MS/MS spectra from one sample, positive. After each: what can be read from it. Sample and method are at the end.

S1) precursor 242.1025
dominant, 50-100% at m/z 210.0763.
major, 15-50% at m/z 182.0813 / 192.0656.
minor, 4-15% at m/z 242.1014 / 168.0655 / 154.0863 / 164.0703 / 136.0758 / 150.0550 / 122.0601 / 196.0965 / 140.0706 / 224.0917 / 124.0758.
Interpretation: Likely formula C11H15NO5 ([M+H]+, ion C11H16NO5+). RT 3.7 min.

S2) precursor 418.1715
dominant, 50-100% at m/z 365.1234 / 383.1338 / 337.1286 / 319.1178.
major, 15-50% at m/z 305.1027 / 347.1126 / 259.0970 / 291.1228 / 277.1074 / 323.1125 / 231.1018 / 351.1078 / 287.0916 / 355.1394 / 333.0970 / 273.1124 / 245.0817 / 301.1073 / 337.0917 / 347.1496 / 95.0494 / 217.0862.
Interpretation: Likely formula C18H24O10 ([M+NH4]+, ion C18H28NO10+). RT 3.7 min.

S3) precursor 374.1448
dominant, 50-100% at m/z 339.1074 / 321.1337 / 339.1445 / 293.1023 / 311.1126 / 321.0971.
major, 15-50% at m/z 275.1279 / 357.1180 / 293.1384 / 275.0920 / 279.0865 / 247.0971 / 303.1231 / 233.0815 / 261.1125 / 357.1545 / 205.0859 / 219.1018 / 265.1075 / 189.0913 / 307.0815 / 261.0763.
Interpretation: Likely formula C16H20O9 ([M+NH4]+, ion C16H24NO9+). RT 3.8 min.

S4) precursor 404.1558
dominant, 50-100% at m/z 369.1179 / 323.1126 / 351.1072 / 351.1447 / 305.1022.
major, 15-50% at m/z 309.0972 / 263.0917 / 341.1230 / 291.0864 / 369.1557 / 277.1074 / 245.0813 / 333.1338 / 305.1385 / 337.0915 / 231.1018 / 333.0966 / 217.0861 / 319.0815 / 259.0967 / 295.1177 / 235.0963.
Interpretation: Likely formula C17H22O10 ([M+NH4]+, ion C17H26NO10+). RT 3.8 min.

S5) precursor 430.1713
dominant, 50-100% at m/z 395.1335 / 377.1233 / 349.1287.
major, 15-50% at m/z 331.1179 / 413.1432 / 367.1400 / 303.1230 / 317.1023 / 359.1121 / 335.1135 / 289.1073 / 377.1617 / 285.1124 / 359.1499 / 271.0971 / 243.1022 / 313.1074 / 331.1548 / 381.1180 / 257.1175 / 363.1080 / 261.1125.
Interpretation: Likely formula C19H24O10 ([M+NH4]+, ion C19H28NO10+). RT 3.8 min.

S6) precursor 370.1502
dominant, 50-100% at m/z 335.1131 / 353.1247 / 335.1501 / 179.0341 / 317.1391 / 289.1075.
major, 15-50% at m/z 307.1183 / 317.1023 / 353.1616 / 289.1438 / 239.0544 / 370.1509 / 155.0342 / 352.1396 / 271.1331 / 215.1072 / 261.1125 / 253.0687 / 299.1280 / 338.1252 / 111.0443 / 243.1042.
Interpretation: Ion formula C17H24NO8+; adduct and structure open. RT 3.8 min.

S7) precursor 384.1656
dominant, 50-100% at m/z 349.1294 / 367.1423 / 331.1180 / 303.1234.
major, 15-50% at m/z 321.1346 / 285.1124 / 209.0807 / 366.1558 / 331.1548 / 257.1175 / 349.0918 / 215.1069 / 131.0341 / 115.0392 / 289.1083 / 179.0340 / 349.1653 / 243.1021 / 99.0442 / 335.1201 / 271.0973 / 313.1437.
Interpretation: Ion formula C18H26NO8+; adduct and structure open. RT 3.8 min.

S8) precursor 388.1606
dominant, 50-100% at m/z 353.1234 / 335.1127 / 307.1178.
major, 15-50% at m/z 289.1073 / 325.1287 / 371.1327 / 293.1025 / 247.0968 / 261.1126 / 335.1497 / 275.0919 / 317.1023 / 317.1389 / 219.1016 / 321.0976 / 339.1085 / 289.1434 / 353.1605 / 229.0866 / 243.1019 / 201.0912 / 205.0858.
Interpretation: Likely formula C17H22O9 ([M+NH4]+, ion C17H26NO9+). Class: Prenol lipids. RT 3.7 min.

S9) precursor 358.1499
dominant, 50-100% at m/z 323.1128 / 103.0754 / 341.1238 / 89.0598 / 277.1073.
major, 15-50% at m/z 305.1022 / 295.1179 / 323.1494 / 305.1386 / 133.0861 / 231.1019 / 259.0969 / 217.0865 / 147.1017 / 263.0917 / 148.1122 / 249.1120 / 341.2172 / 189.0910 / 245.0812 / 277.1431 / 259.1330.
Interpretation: Ion formula C16H24NO8+; adduct and structure open. RT 3.8 min.

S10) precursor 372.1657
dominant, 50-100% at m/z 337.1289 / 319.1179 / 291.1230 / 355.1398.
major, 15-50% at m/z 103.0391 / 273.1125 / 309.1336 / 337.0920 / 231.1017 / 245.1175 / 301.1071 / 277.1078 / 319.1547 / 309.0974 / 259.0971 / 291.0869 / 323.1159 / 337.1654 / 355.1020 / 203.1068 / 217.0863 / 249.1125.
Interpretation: Likely formula C17H22O8 ([M+NH4]+, ion C17H26NO8+). RT 3.7 min.

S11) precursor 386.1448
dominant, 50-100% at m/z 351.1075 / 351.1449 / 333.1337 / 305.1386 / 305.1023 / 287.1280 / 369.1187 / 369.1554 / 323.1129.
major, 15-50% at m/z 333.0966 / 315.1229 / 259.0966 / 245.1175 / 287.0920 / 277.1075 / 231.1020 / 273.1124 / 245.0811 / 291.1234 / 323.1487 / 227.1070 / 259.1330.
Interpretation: Likely formula C17H20O9 ([M+NH4]+, ion C17H24NO9+). RT 3.8 min.

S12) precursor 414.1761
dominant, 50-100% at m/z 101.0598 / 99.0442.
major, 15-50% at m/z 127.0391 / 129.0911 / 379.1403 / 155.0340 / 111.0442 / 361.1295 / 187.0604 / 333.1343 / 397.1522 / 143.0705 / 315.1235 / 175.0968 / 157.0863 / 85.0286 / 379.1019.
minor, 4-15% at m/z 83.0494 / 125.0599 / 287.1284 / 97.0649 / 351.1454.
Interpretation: Likely formula C19H24O9 ([M+NH4]+, ion C19H28NO9+). RT 3.8 min.

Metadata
Source given for the study: Ocean Environmental Samples
MS platform: Q Exactive
Method: Q Exactive
Data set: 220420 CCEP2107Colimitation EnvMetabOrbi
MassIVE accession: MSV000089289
